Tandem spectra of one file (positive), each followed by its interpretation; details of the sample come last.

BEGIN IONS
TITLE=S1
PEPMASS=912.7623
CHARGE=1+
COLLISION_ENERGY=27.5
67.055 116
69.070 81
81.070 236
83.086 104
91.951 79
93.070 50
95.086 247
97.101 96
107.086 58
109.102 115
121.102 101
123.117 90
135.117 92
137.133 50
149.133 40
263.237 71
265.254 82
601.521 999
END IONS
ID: Ion formula C55H103NNaO7+; adduct and structure open. Another ion of the same compound would help confirm this. Estimated probability 0.96. Elutes at 19.3 min.
Peaks: m/z 265.254 C18H33O+; m/z 149.133 C11H17+; m/z 137.133 C10H17+; m/z 135.117 C10H15+; m/z 123.117 C9H15+; m/z 121.102 C9H13+; m/z 109.102 C8H13+; m/z 107.086 C8H11+; m/z 97.101 C7H13+; m/z 95.086 C7H11+; m/z 93.070 C7H9+; m/z 83.086 C6H11+; m/z 81.070 C6H9+; m/z 69.070 C5H9+; m/z 67.055 C5H7+

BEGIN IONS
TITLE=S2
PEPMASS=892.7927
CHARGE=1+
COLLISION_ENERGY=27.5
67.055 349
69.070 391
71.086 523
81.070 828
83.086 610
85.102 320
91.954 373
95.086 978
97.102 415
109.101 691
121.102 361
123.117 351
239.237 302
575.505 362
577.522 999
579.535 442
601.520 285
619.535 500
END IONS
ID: Tentative composition C55H106NO7+. Elutes at 19.8 min.
Peaks: m/z 619.535 C39H71O5+; m/z 579.535 C37H71O4+; m/z 577.522 C37H69O4+; m/z 575.505 C37H67O4+; m/z 239.237 C16H31O+; m/z 123.117 C9H15+; m/z 121.102 C9H13+; m/z 109.101 C8H13+; m/z 97.102 C7H13+; m/z 95.086 C7H11+; m/z 85.102 C6H13+; m/z 83.086 C6H11+; m/z 81.070 C6H9+; m/z 71.086 C5H11+; m/z 69.070 C5H9+; m/z 67.055 C5H7+

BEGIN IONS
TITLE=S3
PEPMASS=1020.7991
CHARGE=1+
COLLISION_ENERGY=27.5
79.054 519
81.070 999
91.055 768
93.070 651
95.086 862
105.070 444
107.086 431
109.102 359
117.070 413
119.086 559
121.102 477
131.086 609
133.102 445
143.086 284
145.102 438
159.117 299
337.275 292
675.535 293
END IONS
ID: Ion C67H106NO6+, likely [M+NH4]+ of C67H102O6; structure open. Class: Glycerolipids. Estimated probability 0.93. Elutes at 19.4 min.
Peaks: m/z 675.535 C45H71O4+; m/z 337.275 C21H37O3+; m/z 159.117 C12H15+; m/z 145.102 C11H13+; m/z 143.086 C11H11+; m/z 133.102 C10H13+; m/z 131.086 C10H11+; m/z 121.102 C9H13+; m/z 119.086 C9H11+; m/z 117.070 C9H9+; m/z 109.102 C8H13+; m/z 107.086 C8H11+; m/z 105.070 C8H9+; m/z 95.086 C7H11+; m/z 93.070 C7H9+; m/z 91.055 C7H7+; m/z 81.070 C6H9+; m/z 79.054 C6H7+

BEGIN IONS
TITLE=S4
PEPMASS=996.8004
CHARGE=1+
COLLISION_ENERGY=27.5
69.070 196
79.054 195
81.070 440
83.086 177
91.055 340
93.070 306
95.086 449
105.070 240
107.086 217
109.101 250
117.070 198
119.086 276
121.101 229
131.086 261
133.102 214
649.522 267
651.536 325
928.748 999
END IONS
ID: Ion formula C65H106NO6+; adduct and structure open. Class: Glycerolipids. Estimated probability 0.99. Elutes at 20.1 min.
Peaks: m/z 928.748 C60H98NO6+ (loss of C5H8); m/z 651.536 C43H71O4+; m/z 649.522 C43H69O4+; m/z 133.102 C10H13+; m/z 131.086 C10H11+; m/z 121.101 C9H13+; m/z 119.086 C9H11+; m/z 117.070 C9H9+; m/z 109.101 C8H13+; m/z 107.086 C8H11+; m/z 105.070 C8H9+; m/z 95.086 C7H11+; m/z 93.070 C7H9+; m/z 91.055 C7H7+; m/z 83.086 C6H11+; m/z 81.070 C6H9+; m/z 79.054 C6H7+; m/z 69.070 C5H9+

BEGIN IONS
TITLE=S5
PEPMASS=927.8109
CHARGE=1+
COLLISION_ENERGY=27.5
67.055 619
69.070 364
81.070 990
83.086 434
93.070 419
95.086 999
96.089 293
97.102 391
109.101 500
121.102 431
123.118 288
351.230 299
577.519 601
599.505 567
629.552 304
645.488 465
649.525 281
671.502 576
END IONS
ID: Ion formula C58H107N2O6+; adduct and structure open. Another ion of the same compound would help confirm this. Estimated probability 0.98. Elutes at 20.5 min.
Peaks: m/z 649.525 C39H71NO6+•; m/z 645.488 C38H65N2O6+; m/z 123.118 C9H15+; m/z 121.102 C9H13+; m/z 109.101 C8H13+; m/z 97.102 C7H13+; m/z 95.086 C7H11+; m/z 93.070 C7H9+; m/z 83.086 C6H11+; m/z 81.070 C6H9+; m/z 69.070 C5H9+; m/z 67.055 C5H7+

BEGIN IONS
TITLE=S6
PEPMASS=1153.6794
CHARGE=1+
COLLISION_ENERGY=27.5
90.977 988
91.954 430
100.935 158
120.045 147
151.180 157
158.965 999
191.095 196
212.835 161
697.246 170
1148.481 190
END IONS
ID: No confident match or formula. Elutes at 19.5 min.

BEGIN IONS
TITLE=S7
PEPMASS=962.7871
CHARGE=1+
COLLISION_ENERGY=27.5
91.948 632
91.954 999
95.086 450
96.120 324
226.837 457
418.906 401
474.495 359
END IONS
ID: Unknown. Elutes at 19.6 min.

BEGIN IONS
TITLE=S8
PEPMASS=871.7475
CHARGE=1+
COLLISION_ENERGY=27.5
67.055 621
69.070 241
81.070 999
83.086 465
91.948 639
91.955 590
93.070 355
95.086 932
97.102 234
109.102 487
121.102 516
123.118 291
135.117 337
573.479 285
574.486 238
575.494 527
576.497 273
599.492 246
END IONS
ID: Ion formula C54H99N2O6+; adduct and structure open. Another ion of the same compound would help confirm this. Estimated probability 0.97. Elutes at 19.4 min.
Peaks: m/z 599.492 C38H65NO4+•; m/z 576.497 C36H66NO4+; m/z 575.494 C36H65NO4+•; m/z 574.486 C36H64NO4+; m/z 573.479 C36H63NO4+•; m/z 135.117 C10H15+; m/z 123.118 C9H15+; m/z 121.102 C9H13+; m/z 109.102 C8H13+; m/z 97.102 C7H13+; m/z 95.086 C7H11+; m/z 93.070 C7H9+; m/z 83.086 C6H11+; m/z 81.070 C6H9+; m/z 69.070 C5H9+; m/z 67.055 C5H7+

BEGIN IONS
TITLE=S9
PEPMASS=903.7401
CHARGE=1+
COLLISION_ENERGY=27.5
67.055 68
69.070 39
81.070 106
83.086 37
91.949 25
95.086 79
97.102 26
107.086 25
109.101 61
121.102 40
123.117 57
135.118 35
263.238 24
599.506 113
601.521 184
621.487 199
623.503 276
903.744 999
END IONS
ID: Ion C57H100NaO6+, likely [M+Na]+ of C57H100O6; structure open. Class: Glycerolipids. Estimated probability 0.91. Elutes at 20.4 min.
Peaks: m/z 903.744 C57H100NaO6+ precursor; m/z 263.238 C18H31O+; m/z 135.118 C10H15+; m/z 123.117 C9H15+; m/z 121.102 C9H13+; m/z 109.101 C8H13+; m/z 107.086 C8H11+; m/z 97.102 C7H13+; m/z 95.086 C7H11+; m/z 83.086 C6H11+; m/z 81.070 C6H9+; m/z 69.070 C5H9+; m/z 67.055 C5H7+

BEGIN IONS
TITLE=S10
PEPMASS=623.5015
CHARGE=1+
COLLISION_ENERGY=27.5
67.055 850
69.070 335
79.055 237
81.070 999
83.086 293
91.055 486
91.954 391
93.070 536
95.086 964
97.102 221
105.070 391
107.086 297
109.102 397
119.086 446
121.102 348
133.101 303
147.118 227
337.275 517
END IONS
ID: Ion formula C41H67O4+; adduct and structure open. Class: Glycerolipids. Estimated probability 0.97. Elutes at 19.4 min.
Peaks: m/z 337.275 C21H37O3+; m/z 147.118 C11H15+; m/z 133.101 C10H13+; m/z 121.102 C9H13+; m/z 119.086 C9H11+; m/z 109.102 C8H13+; m/z 107.086 C8H11+; m/z 105.070 C8H9+; m/z 97.102 C7H13+; m/z 95.086 C7H11+; m/z 93.070 C7H9+; m/z 91.055 C7H7+; m/z 83.086 C6H11+; m/z 81.070 C6H9+; m/z 79.055 C6H7+; m/z 69.070 C5H9+; m/z 67.055 C5H7+

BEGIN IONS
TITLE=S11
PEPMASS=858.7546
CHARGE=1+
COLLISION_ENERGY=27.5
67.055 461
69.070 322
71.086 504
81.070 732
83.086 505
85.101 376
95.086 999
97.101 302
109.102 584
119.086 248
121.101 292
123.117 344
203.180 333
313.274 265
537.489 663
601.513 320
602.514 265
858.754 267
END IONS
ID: Ion formula C54H100NO6+; adduct and structure open. Class: Glycerolipids. Estimated probability 0.97. Elutes at 20.4 min.
Peaks: m/z 858.754 C54H100NO6+ precursor; m/z 602.514 C38H68NO4+; m/z 537.489 C34H65O4+; m/z 313.274 C19H37O3+; m/z 203.180 C15H23+; m/z 123.117 C9H15+; m/z 121.101 C9H13+; m/z 119.086 C9H11+; m/z 109.102 C8H13+; m/z 97.101 C7H13+; m/z 95.086 C7H11+; m/z 85.101 C6H13+; m/z 83.086 C6H11+; m/z 81.070 C6H9+; m/z 71.086 C5H11+; m/z 69.070 C5H9+; m/z 67.055 C5H7+

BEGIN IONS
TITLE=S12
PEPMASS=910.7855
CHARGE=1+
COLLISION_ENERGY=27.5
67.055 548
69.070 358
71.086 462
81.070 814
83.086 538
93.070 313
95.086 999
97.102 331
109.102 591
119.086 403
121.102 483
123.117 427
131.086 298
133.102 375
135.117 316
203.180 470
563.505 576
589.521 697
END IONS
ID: [M+NH4]+ of TG 55:6, C58H100O6 (rule-based lipid annotation). Elutes at 20.5 min.
Peaks: m/z 589.521 C38H69O4+; m/z 563.505 C36H67O4+; m/z 203.180 C15H23+; m/z 135.117 C10H15+; m/z 133.102 C10H13+; m/z 131.086 C10H11+; m/z 123.117 C9H15+; m/z 121.102 C9H13+; m/z 119.086 C9H11+; m/z 109.102 C8H13+; m/z 97.102 C7H13+; m/z 95.086 C7H11+; m/z 93.070 C7H9+; m/z 83.086 C6H11+; m/z 81.070 C6H9+; m/z 71.086 C5H11+; m/z 69.070 C5H9+; m/z 67.055 C5H7+

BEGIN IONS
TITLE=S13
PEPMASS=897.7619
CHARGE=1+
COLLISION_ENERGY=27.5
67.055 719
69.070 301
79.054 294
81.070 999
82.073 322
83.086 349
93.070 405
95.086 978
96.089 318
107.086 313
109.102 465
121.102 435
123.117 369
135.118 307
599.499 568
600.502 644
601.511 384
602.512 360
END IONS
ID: Ion formula C56H101N2O6+; adduct and structure open. Another ion of the same compound would help confirm this. Estimated probability 0.93. Elutes at 19.5 min.
Peaks: m/z 602.512 C38H68NO4+; m/z 601.511 C38H67NO4+•; m/z 600.502 C38H66NO4+; m/z 599.499 C34H67N2O6+; m/z 135.118 C10H15+; m/z 123.117 C9H15+; m/z 121.102 C9H13+; m/z 109.102 C8H13+; m/z 107.086 C8H11+; m/z 95.086 C7H11+; m/z 93.070 C7H9+; m/z 83.086 C6H11+; m/z 81.070 C6H9+; m/z 79.054 C6H7+; m/z 69.070 C5H9+; m/z 67.055 C5H7+

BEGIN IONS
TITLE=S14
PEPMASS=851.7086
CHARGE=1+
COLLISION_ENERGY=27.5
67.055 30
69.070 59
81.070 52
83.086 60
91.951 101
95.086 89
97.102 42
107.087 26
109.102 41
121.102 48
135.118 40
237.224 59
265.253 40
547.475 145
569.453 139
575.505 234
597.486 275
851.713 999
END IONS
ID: Ion C53H96NaO6+, likely [M+Na]+ of C53H96O6; structure open. Estimated probability 0.93. Elutes at 20.1 min.
Peaks: m/z 851.713 C53H96NaO6+ precursor; m/z 569.453 C35H62NaO4+; m/z 237.224 C16H29O+; m/z 135.118 C10H15+; m/z 121.102 C9H13+; m/z 109.102 C8H13+; m/z 107.087 C8H11+; m/z 97.102 C7H13+; m/z 95.086 C7H11+; m/z 83.086 C6H11+; m/z 81.070 C6H9+; m/z 69.070 C5H9+; m/z 67.055 C5H7+

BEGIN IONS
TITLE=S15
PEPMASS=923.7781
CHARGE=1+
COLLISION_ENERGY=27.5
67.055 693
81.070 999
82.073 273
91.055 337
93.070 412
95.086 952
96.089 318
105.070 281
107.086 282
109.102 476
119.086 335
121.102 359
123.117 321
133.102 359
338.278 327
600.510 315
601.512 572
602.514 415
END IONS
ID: Ion formula C58H103N2O6+; adduct and structure open. Another ion of the same compound would help confirm this. Estimated probability 0.97. Elutes at 19.7 min.
Peaks: m/z 602.514 C38H68NO4+; m/z 601.512 C38H67NO4+•; m/z 133.102 C10H13+; m/z 123.117 C9H15+; m/z 121.102 C9H13+; m/z 119.086 C9H11+; m/z 109.102 C8H13+; m/z 107.086 C8H11+; m/z 105.070 C8H9+; m/z 95.086 C7H11+; m/z 93.070 C7H9+; m/z 91.055 C7H7+; m/z 81.070 C6H9+; m/z 67.055 C5H7+

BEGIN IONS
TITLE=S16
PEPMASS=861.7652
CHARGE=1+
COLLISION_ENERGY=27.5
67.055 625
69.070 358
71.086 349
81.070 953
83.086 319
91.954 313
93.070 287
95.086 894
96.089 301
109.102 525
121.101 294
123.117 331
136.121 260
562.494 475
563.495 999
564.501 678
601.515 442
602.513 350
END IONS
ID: Ion formula C53H101N2O6+; adduct and structure open. Another ion of the same compound would help confirm this. Estimated probability 0.96. Elutes at 20.1 min.
Peaks: m/z 602.513 C38H68NO4+; m/z 601.515 C34H69N2O6+; m/z 564.501 C35H66NO4+; m/z 563.495 C35H65NO4+•; m/z 123.117 C9H15+; m/z 121.101 C9H13+; m/z 109.102 C8H13+; m/z 95.086 C7H11+; m/z 93.070 C7H9+; m/z 83.086 C6H11+; m/z 81.070 C6H9+; m/z 71.086 C5H11+; m/z 69.070 C5H9+; m/z 67.055 C5H7+

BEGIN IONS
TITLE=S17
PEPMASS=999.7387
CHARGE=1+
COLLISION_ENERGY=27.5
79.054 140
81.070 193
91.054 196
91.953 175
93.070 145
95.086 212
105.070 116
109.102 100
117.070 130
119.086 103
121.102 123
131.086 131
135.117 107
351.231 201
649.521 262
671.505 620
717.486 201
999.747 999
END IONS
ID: Ion C65H100NaO6+, likely [M+Na]+ of C65H100O6; structure open. Class: Glycerolipids. Estimated probability 0.91. Elutes at 19.6 min.
Peaks: m/z 999.747 C65H100NaO6+ precursor; m/z 135.117 C10H15+; m/z 131.086 C10H11+; m/z 121.102 C9H13+; m/z 119.086 C9H11+; m/z 117.070 C9H9+; m/z 109.102 C8H13+; m/z 105.070 C8H9+; m/z 95.086 C7H11+; m/z 93.070 C7H9+; m/z 91.054 C7H7+; m/z 81.070 C6H9+; m/z 79.054 C6H7+

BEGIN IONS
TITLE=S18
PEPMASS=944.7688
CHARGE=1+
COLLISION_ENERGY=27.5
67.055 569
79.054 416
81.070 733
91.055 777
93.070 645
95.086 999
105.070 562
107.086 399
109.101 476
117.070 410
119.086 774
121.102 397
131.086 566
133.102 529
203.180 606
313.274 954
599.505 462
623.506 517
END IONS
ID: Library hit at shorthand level: TG 58:10 | C61H98O6 | [M+NH4]+. Elutes at 19.8 min.
Peaks: m/z 623.506 C41H67O4+; m/z 599.505 C39H67O4+; m/z 313.274 C19H37O3+; m/z 203.180 C15H23+; m/z 133.102 C10H13+; m/z 131.086 C10H11+; m/z 121.102 C9H13+; m/z 119.086 C9H11+; m/z 117.070 C9H9+; m/z 109.101 C8H13+; m/z 107.086 C8H11+; m/z 105.070 C8H9+; m/z 95.086 C7H11+; m/z 93.070 C7H9+; m/z 91.055 C7H7+

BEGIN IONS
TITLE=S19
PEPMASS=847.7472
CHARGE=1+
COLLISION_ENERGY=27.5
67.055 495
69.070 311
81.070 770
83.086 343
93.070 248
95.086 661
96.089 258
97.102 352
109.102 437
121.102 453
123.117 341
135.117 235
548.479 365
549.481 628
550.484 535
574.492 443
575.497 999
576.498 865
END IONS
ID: Ion formula C52H99N2O6+; adduct and structure open. Another ion of the same compound would help confirm this. Estimated probability 0.90. Elutes at 19.7 min.
Peaks: m/z 576.498 C36H66NO4+; m/z 575.497 C32H67N2O6+; m/z 550.484 C34H64NO4+; m/z 549.481 C30H65N2O6+; m/z 135.117 C10H15+; m/z 123.117 C9H15+; m/z 121.102 C9H13+; m/z 109.102 C8H13+; m/z 97.102 C7H13+; m/z 95.086 C7H11+; m/z 93.070 C7H9+; m/z 83.086 C6H11+; m/z 81.070 C6H9+; m/z 69.070 C5H9+; m/z 67.055 C5H7+

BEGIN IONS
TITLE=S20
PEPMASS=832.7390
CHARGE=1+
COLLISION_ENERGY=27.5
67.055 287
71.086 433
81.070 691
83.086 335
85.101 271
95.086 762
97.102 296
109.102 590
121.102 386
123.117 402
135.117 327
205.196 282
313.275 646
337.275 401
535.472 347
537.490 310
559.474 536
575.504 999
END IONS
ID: Ion formula C52H98NO6+; adduct and structure open. Class: Glycerolipids. Estimated probability 1.00. Elutes at 20.3 min.
Peaks: m/z 575.504 C37H67O4+; m/z 559.474 C36H63O4+; m/z 537.490 C34H65O4+; m/z 535.472 C34H63O4+; m/z 337.275 C21H37O3+; m/z 313.275 C19H37O3+; m/z 205.196 C15H25+; m/z 135.117 C10H15+; m/z 123.117 C9H15+; m/z 121.102 C9H13+; m/z 109.102 C8H13+; m/z 97.102 C7H13+; m/z 95.086 C7H11+; m/z 85.101 C6H13+; m/z 83.086 C6H11+; m/z 81.070 C6H9+; m/z 71.086 C5H11+; m/z 67.055 C5H7+

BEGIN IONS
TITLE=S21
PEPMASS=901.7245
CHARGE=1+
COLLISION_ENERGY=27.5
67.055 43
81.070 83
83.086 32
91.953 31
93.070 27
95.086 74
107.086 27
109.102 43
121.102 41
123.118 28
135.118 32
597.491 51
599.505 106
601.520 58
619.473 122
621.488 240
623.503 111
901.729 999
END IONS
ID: Ion C57H98NaO6+, likely [M+Na]+ of C57H98O6; structure open. Class: Glycerolipids. Estimated probability 0.93. Elutes at 20.0 min.
Peaks: m/z 901.729 C57H98NaO6+ precursor; m/z 135.118 C10H15+; m/z 123.118 C9H15+; m/z 121.102 C9H13+; m/z 109.102 C8H13+; m/z 107.086 C8H11+; m/z 95.086 C7H11+; m/z 93.070 C7H9+; m/z 83.086 C6H11+; m/z 81.070 C6H9+; m/z 67.055 C5H7+

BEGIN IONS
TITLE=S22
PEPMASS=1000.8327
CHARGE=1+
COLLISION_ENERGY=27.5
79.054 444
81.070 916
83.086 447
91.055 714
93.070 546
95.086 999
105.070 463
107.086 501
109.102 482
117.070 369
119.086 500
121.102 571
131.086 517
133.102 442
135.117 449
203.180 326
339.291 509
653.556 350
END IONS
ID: Ion formula C65H110NO6+; adduct and structure open. Estimated probability 0.98. Elutes at 20.5 min.
Peaks: m/z 339.291 C21H39O3+; m/z 203.180 C15H23+; m/z 135.117 C10H15+; m/z 133.102 C10H13+; m/z 131.086 C10H11+; m/z 121.102 C9H13+; m/z 119.086 C9H11+; m/z 117.070 C9H9+; m/z 109.102 C8H13+; m/z 107.086 C8H11+; m/z 105.070 C8H9+; m/z 95.086 C7H11+; m/z 93.070 C7H9+; m/z 91.055 C7H7+; m/z 83.086 C6H11+; m/z 81.070 C6H9+; m/z 79.054 C6H7+

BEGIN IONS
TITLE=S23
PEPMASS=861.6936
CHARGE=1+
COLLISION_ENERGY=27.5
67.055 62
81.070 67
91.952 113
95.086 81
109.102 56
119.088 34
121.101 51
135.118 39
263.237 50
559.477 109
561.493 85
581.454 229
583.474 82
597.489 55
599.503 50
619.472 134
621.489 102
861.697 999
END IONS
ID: Ion C54H94NaO6+, likely [M+Na]+ of C54H94O6; structure open. Class: Glycerolipids. Estimated probability 0.94. Elutes at 19.6 min.
Peaks: m/z 861.697 C54H94NaO6+ precursor; m/z 619.472 C39H64NaO4+; m/z 561.493 C36H65O4+; m/z 559.477 C36H63O4+; m/z 135.118 C10H15+; m/z 121.101 C9H13+; m/z 109.102 C8H13+; m/z 95.086 C7H11+; m/z 81.070 C6H9+; m/z 67.055 C5H7+

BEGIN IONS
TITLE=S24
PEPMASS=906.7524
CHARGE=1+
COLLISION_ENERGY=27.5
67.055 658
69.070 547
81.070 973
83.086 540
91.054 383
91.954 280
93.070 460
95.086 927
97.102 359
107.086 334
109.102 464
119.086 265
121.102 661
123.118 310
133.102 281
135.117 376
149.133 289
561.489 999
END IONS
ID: Tentative composition C58H100NO6+. Elutes at 19.5 min.
Peaks: m/z 561.489 C36H65O4+; m/z 149.133 C11H17+; m/z 135.117 C10H15+; m/z 133.102 C10H13+; m/z 123.118 C9H15+; m/z 121.102 C9H13+; m/z 119.086 C9H11+; m/z 109.102 C8H13+; m/z 107.086 C8H11+; m/z 97.102 C7H13+; m/z 95.086 C7H11+; m/z 93.070 C7H9+; m/z 91.054 C7H7+; m/z 83.086 C6H11+; m/z 81.070 C6H9+; m/z 69.070 C5H9+; m/z 67.055 C5H7+

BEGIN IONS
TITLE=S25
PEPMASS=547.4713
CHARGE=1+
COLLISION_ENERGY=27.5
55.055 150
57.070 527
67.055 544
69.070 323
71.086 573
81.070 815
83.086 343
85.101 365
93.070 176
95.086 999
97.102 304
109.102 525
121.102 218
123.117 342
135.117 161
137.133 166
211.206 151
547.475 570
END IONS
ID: Ion formula C35H63O4+; adduct and structure open. Class: Glycerolipids. Estimated probability 0.99. Elutes at 19.9 min.
Peaks: m/z 547.475 C35H63O4+ precursor; m/z 211.206 C14H27O+; m/z 137.133 C10H17+; m/z 135.117 C10H15+; m/z 123.117 C9H15+; m/z 121.102 C9H13+; m/z 109.102 C8H13+; m/z 97.102 C7H13+; m/z 95.086 C7H11+; m/z 93.070 C7H9+; m/z 85.101 C6H13+; m/z 83.086 C6H11+; m/z 81.070 C6H9+; m/z 71.086 C5H11+; m/z 69.070 C5H9+; m/z 67.055 C5H7+; m/z 57.070 C4H9+; m/z 55.055 C4H7+

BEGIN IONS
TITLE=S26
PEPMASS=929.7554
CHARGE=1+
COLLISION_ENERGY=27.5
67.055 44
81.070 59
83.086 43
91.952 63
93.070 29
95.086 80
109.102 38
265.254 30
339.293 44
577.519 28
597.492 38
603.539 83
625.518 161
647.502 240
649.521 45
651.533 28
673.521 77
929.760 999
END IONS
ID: Ion C59H102NaO6+, likely [M+Na]+ of C59H102O6; structure open. Class: Glycerolipids. Estimated probability 0.91. Elutes at 20.6 min.
Peaks: m/z 929.760 C59H102NaO6+ precursor; m/z 673.521 C43H70NaO4+; m/z 597.492 C39H65O4+; m/z 339.293 C21H39O3+; m/z 265.254 C18H33O+; m/z 109.102 C8H13+; m/z 95.086 C7H11+; m/z 93.070 C7H9+; m/z 83.086 C6H11+; m/z 81.070 C6H9+; m/z 67.055 C5H7+

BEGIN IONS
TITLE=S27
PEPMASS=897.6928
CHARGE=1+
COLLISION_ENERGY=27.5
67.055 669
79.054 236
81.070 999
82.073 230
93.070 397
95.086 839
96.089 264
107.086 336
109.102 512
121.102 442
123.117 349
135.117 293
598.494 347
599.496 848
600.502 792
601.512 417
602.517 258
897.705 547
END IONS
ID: Tentative composition C57H94NaO6+. Elutes at 19.3 min.
Peaks: m/z 897.705 C57H94NaO6+ precursor; m/z 135.117 C10H15+; m/z 123.117 C9H15+; m/z 121.102 C9H13+; m/z 109.102 C8H13+; m/z 107.086 C8H11+; m/z 95.086 C7H11+; m/z 93.070 C7H9+; m/z 81.070 C6H9+; m/z 79.054 C6H7+; m/z 67.055 C5H7+

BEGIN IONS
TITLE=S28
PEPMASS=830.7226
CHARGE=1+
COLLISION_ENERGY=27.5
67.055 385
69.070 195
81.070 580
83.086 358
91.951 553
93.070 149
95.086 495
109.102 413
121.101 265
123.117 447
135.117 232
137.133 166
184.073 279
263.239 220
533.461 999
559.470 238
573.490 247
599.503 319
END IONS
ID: Lipid: TG 49:4 (C52H92O6, [M+NH4]+). Sum composition; the individual chains are not resolved. Elutes at 19.3 min.
Peaks: m/z 599.503 C39H67O4+; m/z 573.490 C37H65O4+; m/z 559.470 C36H63O4+; m/z 533.461 C34H61O4+; m/z 263.239 C18H31O+; m/z 137.133 C10H17+; m/z 135.117 C10H15+; m/z 123.117 C9H15+; m/z 121.101 C9H13+; m/z 109.102 C8H13+; m/z 95.086 C7H11+; m/z 93.070 C7H9+; m/z 83.086 C6H11+; m/z 81.070 C6H9+; m/z 69.070 C5H9+; m/z 67.055 C5H7+

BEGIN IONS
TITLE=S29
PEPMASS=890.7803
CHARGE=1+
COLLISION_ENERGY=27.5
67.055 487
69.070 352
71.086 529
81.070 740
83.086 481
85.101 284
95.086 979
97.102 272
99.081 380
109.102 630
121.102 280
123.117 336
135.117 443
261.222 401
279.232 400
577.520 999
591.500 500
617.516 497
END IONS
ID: Tentative composition C55H104NO7+. Elutes at 19.4 min.
Peaks: m/z 617.516 C39H69O5+; m/z 591.500 C37H67O5+; m/z 577.520 C37H69O4+; m/z 279.232 C18H31O2+; m/z 261.222 C18H29O+; m/z 135.117 C10H15+; m/z 123.117 C9H15+; m/z 121.102 C9H13+; m/z 109.102 C8H13+; m/z 99.081 C6H11O+; m/z 97.102 C7H13+; m/z 95.086 C7H11+; m/z 85.101 C6H13+; m/z 83.086 C6H11+; m/z 81.070 C6H9+; m/z 71.086 C5H11+; m/z 69.070 C5H9+; m/z 67.055 C5H7+

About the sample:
Organism: Mus musculus
Acquired on: Thermo Q Exactive Orbitrap
Study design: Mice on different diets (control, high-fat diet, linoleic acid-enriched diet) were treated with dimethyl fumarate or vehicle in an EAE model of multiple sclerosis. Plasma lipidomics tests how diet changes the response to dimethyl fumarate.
Treatment: vehicle
Material: blood plasma
Medium: control diet
Sample: diet: ctrl
Title: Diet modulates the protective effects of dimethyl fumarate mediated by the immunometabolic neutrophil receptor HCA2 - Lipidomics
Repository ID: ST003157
